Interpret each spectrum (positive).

{"spectrum": 1, "charge": "1+", "parentMz": 262.2170, "m_z": [262.2169,205.1588,204.1752,187.1484,147.1169,145.1012,136.1121,135.1169,119.0855,110.0961,107.0854,105.0697,71.0490,58.0650], "rel_int": [388,84,54,146,999,252,82,44,188,71,112,211,46,84], "label": ["C17H28NO+ (precursor)","C14H21O+","C14H22N+","C14H19+","C11H15+","C11H13+","C9H14N+","C10H15+","C9H11+","C7H12N+","C8H11+","C8H9+","C4H7O+","C3H8N+"]}
Composition C17H28NO+; not identified further. RT = 5.6 min

{"spectrum": 2, "charge": "1+", "parentMz": 341.2437, "m_z": [201.1639,171.1494,154.1226,153.1387,137.0961,125.0960,119.0854,109.1010,97.1010,69.0697,67.0541], "rel_int": [26,213,999,30,42,30,24,107,27,30,30], "label": ["","C9H19N2O+","C9H16NO+","","C9H13O+","","","C8H13+","","",""]}
C18H33N2O4+; most likely C18H32N2O4 as [M+H]+. No structure assigned. Likely class: Fatty Acyls. RT = 5.7 min

{"spectrum": 3, "charge": "1+", "parentMz": 785.2285, "m_z": [441.1176,405.0968,381.0971,379.0811,355.0813,337.0706,325.0706,313.0710,249.0761,217.0500,207.0654,175.0392,147.0441,145.0649], "rel_int": [101,94,122,72,49,185,85,148,66,59,999,359,82,47], "label": ["C23H21O9+","C23H17O7+","C21H17O7+","C21H15O7+","C19H15O7+","C19H13O6+","C18H13O6+","C17H13O6+","C13H13O5+","C12H9O4+","C11H11O4+","C10H7O3+","C9H7O2+","C10H9O+"]}
C38H41O18+; most likely C38H40O18 as [M+H]+. No structure assigned. RT = 5.7 min

{"spectrum": 4, "charge": "1+", "parentMz": 428.2493, "m_z": [201.1638,164.0343,145.0496,133.0495,127.0389,115.0389,109.0283,99.0439,97.0282,87.0439,85.0282,81.0334,73.0282,69.0333], "rel_int": [35,74,128,69,222,347,93,56,704,326,999,48,158,633], "label": ["","C8H6NO3+","C6H9O4+","C5H9O4+","C6H7O3+","C5H7O3+","C6H5O2+","C5H7O2+","C5H5O2+","C4H7O2+","C4H5O2+","C5H5O+","C3H5O2+","C4H5O+"]}
C18H38NO10+; most likely C18H34O10 as [M+NH4]+. No structure assigned. RT = 5.7 min

{"spectrum": 5, "charge": "1+", "parentMz": 326.1751, "m_z": [308.1653,281.1183,277.1466,265.1229,263.1071,253.1228,253.0867,248.0836,238.0991,233.0959,233.0602,232.0887,222.1045,88.0754], "rel_int": [63,101,51,43,999,116,43,649,69,45,74,348,109,145], "label": ["","","","C18H17O2+","C18H15O2+","C17H17O2+","C16H13O3+","C17H12O2+•","","C17H13O+","","C17H12O+•","C16H14O+•","C4H10NO+"]}
Composition C20H24NO3+; not identified further. RT = 5.7 min

{"spectrum": 6, "charge": "1+", "parentMz": 278.2118, "m_z": [201.1637,161.1325,159.1168,145.1013,133.1012,131.0856,121.1010,121.0647,119.0856,117.0698,107.0854,105.0698,85.0647,58.0651], "rel_int": [335,551,952,421,131,165,88,129,316,176,113,371,135,999], "label": ["C15H21+","C12H17+","C12H15+","C11H13+","C10H13+","C10H11+","C9H13+","C8H9O+","C9H11+","C9H9+","C8H11+","C8H9+","C5H9O+","C3H8N+"]}
Composition C17H28NO2+; not identified further. RT = 5.7 min

{"spectrum": 7, "charge": "1+", "parentMz": 359.1492, "m_z": [217.0866,177.0916,177.0551,175.0757,165.0549,163.0755,153.0547,151.0755,145.0650,137.0598,133.0285,131.0492,119.0492,117.0699], "rel_int": [59,62,160,164,999,259,473,149,103,661,608,153,67,174], "label": ["C13H13O3+","C11H13O2+","C10H9O3+","C11H11O2+","C9H9O3+","C10H11O2+","C8H9O3+","C9H11O2+","C10H9O+","C8H9O2+","C8H5O2+","C9H7O+","C8H7O+","C9H9+"]}
C20H23O6+; most likely C20H22O6 as [M+H]+. No structure assigned. RT = 5.8 min

{"spectrum": 8, "charge": "1+", "parentMz": 518.2233, "m_z": [303.1241,271.0818,261.1131,195.1016,154.0620,145.0495,127.0389,109.0282,103.0388,99.0439,97.0283,85.0282,81.0332,73.0283], "rel_int": [48,26,32,96,52,231,999,154,572,295,246,835,48,34], "label": ["","","","C11H15O3+","","C6H9O4+","C6H7O3+","C6H5O2+","C4H7O3+","C5H7O2+","C5H5O2+","C4H5O2+","C5H5O+",""]}
C23H36NO12+; most likely C23H32O12 as [M+NH4]+. No structure assigned. RT = 5.8 min.
Structure candidates for C23H32O12 [M+NH4]+, most likely first: C=CCc1cc(OC)c(OC2OC(COC(=O)CC(C)(O)CC(=O)O)C(O)C(O)C2O)c(OC)c1 (in silico) (0.13); other (0.87)

{"spectrum": 9, "charge": "1+", "parentMz": 504.2076, "m_z": [304.3346,222.2438,219.2162,145.0495,127.0389,109.0282,103.0388,99.0440,97.0283,85.0283,81.0334,73.0283,69.0335], "rel_int": [50,49,49,265,999,252,547,253,373,823,57,49,101], "label": ["","","","C6H9O4+","C6H7O3+","C6H5O2+","C4H7O3+","C5H7O2+","C5H5O2+","C4H5O2+","C5H5O+","C3H5O2+","C4H5O+"]}
C22H34NO12+; most likely C22H30O12 as [M+NH4]+. No structure assigned. Likely class: Saccharolipids. RT = 5.9 min

{"spectrum": 10, "charge": "1+", "parentMz": 357.1696, "m_z": [219.1744,201.1638,177.1276,177.0912,161.1324,161.0597,159.1168,151.0754,145.1013,145.0647,137.0597,119.0855,105.0699,85.0646], "rel_int": [160,999,98,91,299,124,810,123,216,64,85,115,95,114], "label": ["","C15H21+","C12H17O+","C11H13O2+","C12H17+","C10H9O2+","C12H15+","C9H11O2+","C11H13+","C10H9O+","C8H9O2+","C9H11+","C8H9+","C5H9O+"]}
Ion formula probably C21H25O5+. RT = 6.0 min

{"spectrum": 11, "charge": "1+", "parentMz": 755.2179, "m_z": [569.1393,510.6092,423.1097,405.0971,393.0984,369.0971,363.0864,360.2026,351.0850,339.0836,309.0750,297.0765,177.0547,145.0280], "rel_int": [44,37,69,109,140,43,66,34,114,43,50,64,999,106], "label": ["","","","C23H17O7+","","C20H17O7+","C21H15O6+","","C20H15O6+","","C18H13O5+","C17H13O5+","C10H9O3+","C9H5O2+"]}
C37H39O17+; most likely C37H38O17 as [M+H]+. No structure assigned. Likely class: Flavonoids. RT = 6.0 min

{"spectrum": 12, "charge": "1+", "parentMz": 329.1383, "m_z": [189.0910,177.0547,165.0546,161.0597,153.0546,151.0753,147.0440,145.0648,137.0597,133.0647,133.0284,123.0440,105.0698], "rel_int": [30,201,545,20,123,999,33,27,410,67,491,619,71], "label": ["","C10H9O3+","C9H9O3+","","C8H9O3+","C9H11O2+","","","C8H9O2+","C9H9O+","C8H5O2+","C7H7O2+","C8H9+"]}
Composition C19H21O5+; not identified further. RT = 6.0 min

{"spectrum": 13, "charge": "1+", "parentMz": 310.1808, "m_z": [278.7271,265.1230,250.0995,234.1048,217.8734,183.0493,66.0219,58.0650], "rel_int": [44,322,223,153,44,48,47,999], "label": ["","C18H17O2+","C17H14O2+•","","","","","C3H8N+"]}
Composition C20H24NO2+; not identified further. Likely class: 6,6a-secoaporphines. RT = 6.1 min

{"spectrum": 14, "charge": "1+", "parentMz": 344.1492, "m_z": [207.0655,175.0391,147.0441,121.0648,119.0492,103.0542,93.0698,91.0542], "rel_int": [699,999,532,652,326,28,55,88], "label": ["C11H11O4+ from *C(=O)C=Cc1cc(OC)c(O)c(OC)c1","C10H7O3+","C9H7O2+ coumaroyl acylium","C8H9O+ from *CCc1ccc(O)cc1","C8H7O+","C8H7+","C7H9+","C7H7+ benzyl/tropylium"]}
[M+H]+ of N-trans-Sinapoyltyramine (C19H21NO5); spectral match. COc1cc(C=CC(=O)NCCc2ccc(O)cc2)cc(OC)c1O. RT = 6.1 min

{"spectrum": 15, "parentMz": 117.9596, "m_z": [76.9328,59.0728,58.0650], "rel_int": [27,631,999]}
No annotation. RT = 6.1 min

{"spectrum": 16, "charge": "1+", "parentMz": 478.2287, "m_z": [195.1379,177.1275,139.0753,135.1168,127.0390,125.0594,109.0283,105.0182,97.0283,93.0697,87.0075,85.0282,81.0332,69.0334], "rel_int": [227,168,148,999,403,165,296,330,227,170,245,710,163,212], "label": ["C12H19O2+","C12H17O+","C8H11O2+","C10H15+","C6H7O3+","C7H9O2+","C6H5O2+","C3H5O4+","C5H5O2+","C7H9+","C3H3O3+","C4H5O2+","C5H5O+","C4H5O+"]}
C21H36NO11+; most likely C21H32O11 as [M+NH4]+. No structure assigned. RT = 6.2 min.
Structure candidates for C21H32O11 [M+NH4]+, most likely first: CCC=CCC1C(CC(=O)O)CCC1OC1OC(COC(=O)CC(=O)O)C(O)C(O)C1O (in silico) (0.12); other (0.88)

{"spectrum": 17, "charge": "1+", "parentMz": 514.2496, "m_z": [231.0507,213.0403,145.0497,127.0390,115.0390,109.0285,105.0182,99.0440,97.0284,87.0440,87.0076,85.0283,81.0333,71.0491], "rel_int": [131,36,212,379,127,124,146,139,999,105,114,342,100,49], "label": ["C9H11O7+","","C6H9O4+","C6H7O3+","C5H7O3+","C6H5O2+","C3H5O4+","C5H7O2+","C5H5O2+","C4H7O2+","C3H3O3+","C4H5O2+","C5H5O+","C4H7O+"]}
C21H40NO13+; most likely C21H36O13 as [M+NH4]+. No structure assigned. RT = 6.3 min

{"spectrum": 18, "charge": "1+", "parentMz": 209.1175, "m_z": [131.0858,121.0649,117.9597,116.0620,111.0806,106.0413,105.0700,103.0542,95.0490,93.0697,91.0542,79.0541,55.0542,55.0179], "rel_int": [412,260,318,130,139,193,245,142,231,299,999,248,158,129], "label": ["C10H11+","C8H9O+","","C9H8+•","C7H11O+","C7H6O+•","C8H9+","C8H7+","C6H7O+","C7H9+","C7H7+","C6H7+","C4H7+","C3H3O+"]}
Composition C12H17O3+; not identified further. RT = 6.4 min.
Structure candidates for C12H16O3 [M+H]+, most likely first: CCCC=Cc1oc(=O)cc(OC)c1C (in silico) (0.12); 5-methoxy-2-oxatricyclo[6.4.0.01,6]dodec-4-en-3-one, COC1=CC(=O)OC23CCCCC2CC13 (0.05); 4-methoxy-6-methyl-5-[(E)-pent-1-enyl]pyran-2-one, CCCC=Cc1c(OC)cc(=O)oc1C (0.03); COC(=O)C1=CC(C)CC2CCC3OC123 (0.03); other (0.77)

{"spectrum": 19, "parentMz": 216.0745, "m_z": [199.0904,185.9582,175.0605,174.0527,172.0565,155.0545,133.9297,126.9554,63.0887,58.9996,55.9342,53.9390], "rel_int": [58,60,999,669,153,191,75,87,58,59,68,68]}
Unknown. RT = 6.4 min

{"spectrum": 20, "charge": "1+", "parentMz": 488.2129, "m_z": [345.8913,187.0606,169.0493,145.0497,127.0389,109.0283,103.0388,99.0439,97.0283,89.0597,85.0282,81.0335,73.0283,69.0333], "rel_int": [22,54,21,178,999,227,458,286,369,21,780,50,56,100], "label": ["","C8H11O5+","","C6H9O4+","C6H7O3+","C6H5O2+","C4H7O3+","C5H7O2+","C5H5O2+","","C4H5O2+","C5H5O+","C3H5O2+","C4H5O+"]}
C22H34NO11+; most likely C22H30O11 as [M+NH4]+. No structure assigned. Likely class: Saccharolipids. RT = 6.4 min.
Structure candidates for C22H30O11 [M+NH4]+, most likely first: C=CCc1ccc(OC2OC(COC(=O)CC(C)(O)CC(=O)O)C(O)C(O)C2O)c(OC)c1 (in silico) (0.15); other (0.85)

{"spectrum": 21, "charge": "1+", "parentMz": 785.2288, "m_z": [441.1167,423.1075,405.0964,399.1072,393.0963,381.0968,351.0857,339.0862,327.0857,249.0756,217.0497,207.0652,175.0390,147.0439], "rel_int": [175,68,112,86,137,168,169,87,137,55,62,999,425,96], "label": ["C23H21O9+","C23H19O8+","C23H17O7+","C21H19O8+","C22H17O7+","C21H17O7+","C20H15O6+","C19H15O6+","C18H15O6+","C13H13O5+","C12H9O4+","C11H11O4+","C10H7O3+","C9H7O2+"]}
C38H41O18+; most likely C38H40O18 as [M+H]+. No structure assigned. RT = 6.4 min

{"spectrum": 22, "charge": "1+", "parentMz": 341.2439, "m_z": [171.1495,163.0757,154.1227,137.0959,137.0599,133.0647,119.0856,109.1013,105.0697,95.0851,95.0489,93.0696,69.0333,67.0541], "rel_int": [173,37,999,39,37,34,37,97,62,35,45,61,102,39], "label": ["C9H19N2O+","","C9H16NO+","","","","","C8H13+","C8H9+","","C6H7O+","C7H9+","C4H5O+",""]}
C18H33N2O4+; most likely C18H32N2O4 as [M+H]+. No structure assigned. RT = 6.4 min

{"spectrum": 23, "charge": "1+", "parentMz": 374.1600, "m_z": [207.0654,179.0704,178.0950,177.0911,175.0392,166.0582,165.0547,153.0547,152.0789,151.0754,147.0441,133.0285,119.0492,91.0542], "rel_int": [793,77,59,68,999,96,128,73,50,229,295,72,185,87], "label": ["C11H11O4+","C10H11O3+","","","C10H7O3+","","C9H9O3+","","","C9H11O2+","C9H7O2+","","C8H7O+",""]}
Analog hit: n-feruloyl-3-methoxytyramine | COc1cc(C=CC(O)=NCCc2ccc(O)c(OC)c2)ccc1O | [M+H]+ | delta +30.0106 | +CH2O. Likely C20H23NO6, observed as [M+H]+. The link is tentative. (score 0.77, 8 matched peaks). RT = 6.5 min

{"spectrum": 24, "charge": "1+", "parentMz": 373.1648, "m_z": [190.0947,178.0948,177.0913,177.0548,166.0946,166.0583,165.0912,165.0549,154.0581,153.0547,152.0789,151.0753,134.0319,133.0285], "rel_int": [178,453,442,175,216,765,252,999,309,542,411,599,328,556], "label": ["","","C11H13O2+","C10H9O3+","","","C10H13O2+","C9H9O3+","","C8H9O3+","","C9H11O2+","","C8H5O2+"]}
Composition C21H25O6+; not identified further. RT = 6.6 min

{"spectrum": 25, "charge": "1+", "parentMz": 755.2183, "m_z": [527.1349,499.1377,441.1197,423.1082,405.0979,399.1060,393.0990,381.0988,351.0876,339.0877,327.0873,321.0771,177.0549,145.0285], "rel_int": [78,56,195,69,118,59,127,62,122,62,52,59,999,216], "label": ["C30H23O9+","C29H23O8+","","C23H19O8+","C23H17O7+","C21H19O8+","","","","","","","C10H9O3+","C9H5O2+"]}
C37H39O17+; most likely C37H38O17 as [M+H]+. No structure assigned. RT = 6.6 min

{"spectrum": 26, "charge": "1+", "parentMz": 355.0926, "m_z": [309.0512,281.0562,254.0687,253.0610,237.0661,225.0663,135.0438], "rel_int": [219,122,54,999,56,60,22], "label": ["C16H9N2O5+","C15H9N2O4+","","C14H9N2O3+","C14H9N2O2+","C13H9N2O2+",""]}
C18H15N2O6+ fits the precursor and fragments; [M+H]+ of C18H14N2O6. Structure not assigned. RT = 6.6 min

{"spectrum": 27, "charge": "1+", "parentMz": 328.1546, "m_z": [322.7395,191.0703,163.0760,121.0647,105.0334,93.0701,61.0237], "rel_int": [46,999,107,564,53,66,44], "label": ["","C11H11O3+","C10H11O2+","C8H9O+","C7H5O+","C7H9+",""]}
Composition C19H22NO4+; not identified further. RT = 6.6 min

{"spectrum": 28, "charge": "1+", "parentMz": 191.1432, "m_z": [135.0804,131.0855,121.1011,116.9660,109.1010,109.0646,107.0853,105.0697,95.0490,91.0540,81.0697,79.0540,71.0489,67.0540], "rel_int": [524,545,353,281,999,625,607,657,241,443,347,348,420,663], "label": ["C9H11O+","C10H11+","C9H13+","","C8H13+","C7H9O+","C8H11+","C8H9+","C6H7O+","C7H7+","C6H9+","C6H7+","C4H7O+","C5H7+"]}
Composition C13H19O+; not identified further. RT = 6.7 min.
Structure candidates for C13H18O [M+H]+, most likely first: 4-(2,6,6-trimethylcyclohex-2-en-1-ylidene)but-3-en-2-one, CC(=O)C=C=C1C(C)=CCCC1(C)C (0.23); 4-(6,6-dimethyl-2-bicyclo[3.1.1]hept-2-enyl)but-3-en-2-one, CC(=O)C=CC1=CCC2CC1C2(C)C (0.15); other (0.62)

{"spectrum": 29, "charge": "1+", "parentMz": 347.1127, "m_z": [123.0441,105.0334,95.0490,67.0541], "rel_int": [645,999,314,34], "label": ["C7H7O2+","C7H5O+","C6H7O+",""]}
Composition C18H19O7+; not identified further. Likely class: Benzene and substituted derivatives. RT = 6.7 min.
Structure candidates, most likely first: CC(=O)OC1C=CC2OC2(COC(=O)c2ccccc2)C1OC(C)=O as [M+H]+ (0.13); CC(=O)OC1C=CC(O)C(O)(COC(=O)c2ccccc2)C1OC(C)=O as [M+H-H2O]+ (0.03); other (0.84)

{"spectrum": 30, "charge": "1+", "parentMz": 387.1055, "m_z": [327.0845,267.0634,123.0439,105.0333,95.0490,67.0540], "rel_int": [34,31,145,999,104,24], "label": ["","","C7H7O2+","C7H5O+","C6H7O+",""]}
C18H20NaO8+; most likely C18H20O8 as [M+Na]+. No structure assigned. RT = 6.7 min.
Structure candidates for C18H20O8 [M+Na]+, most likely first: CC(=O)OC1C=CC(O)C(O)(COC(=O)c2ccccc2)C1OC(C)=O (0.17); CC(=O)OC1C=CC(OC(C)=O)C(O)(COC(=O)c2ccccc2)C1O (0.05); other (0.78)

{"spectrum": 31, "charge": "1+", "parentMz": 305.1024, "m_z": [123.0440,105.0333,95.0490,77.0385,67.0541], "rel_int": [123,999,178,27,44], "label": ["C7H7O2+","C7H5O+","C6H7O+","","C5H7+"]}
Composition C16H17O6+; not identified further. Likely class: Benzene and substituted derivatives. RT = 6.7 min.
Structure candidates, most likely first: cleistodiendiol, CC(=O)OC1C=CC(O)C(O)C1=COC(=O)c1ccccc1 as [M+H]+ (0.08); CC(=O)OC1C=CC(O)C(O)C1(O)COC(=O)c1ccccc1 as [M+H-H2O]+ (0.03); CC(=O)OC1C=CC(O)C(O)(COC(=O)c2ccccc2)C1O as [M+H-H2O]+ (0.03); other (0.86)

{"spectrum": 32, "charge": "1+", "parentMz": 415.1757, "m_z": [323.1274,314.1149,299.0916,283.0966,282.0886,281.0811,267.0651,193.0853,179.0700,162.0674,161.0594,137.0594,133.0645,117.0696], "rel_int": [78,999,821,156,262,147,62,72,87,79,126,390,70,113], "label": ["C20H19O4+","C18H18O5+•","C17H15O5+","C17H15O4+","C17H14O4+•","C17H13O4+","C16H11O4+","C11H13O3+","C10H11O3+","","C10H9O2+","C8H9O2+","C9H9O+","C9H9+"]}
Composition C23H27O7+; not identified further. RT = 6.8 min

{"spectrum": 33, "charge": "1+", "parentMz": 244.2064, "m_z": [244.2083,214.1604,187.1487,147.1180,145.1022,131.0864,119.0862,110.0970,108.0813,105.0703,95.0860,93.0703,82.0655,81.0703], "rel_int": [356,63,34,101,93,36,63,999,105,52,40,248,49,42], "label": ["C17H26N+ (precursor)","","","","","","C9H11+","C7H12N+","C7H10N+","C8H9+","C7H11+","C7H9+","C5H8N+","C6H9+"]}
Composition C17H26N+; not identified further. RT = 6.8 min

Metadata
Organism: Piper
MS platform: Orbitrap ID-X
Preparation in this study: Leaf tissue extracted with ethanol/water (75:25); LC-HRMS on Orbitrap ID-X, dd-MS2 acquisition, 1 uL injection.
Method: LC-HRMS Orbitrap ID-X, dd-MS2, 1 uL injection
Material: leaf
Extract: ethanol/water 75:25
Project: Piper Plants LC-HRMS Screening
Accession: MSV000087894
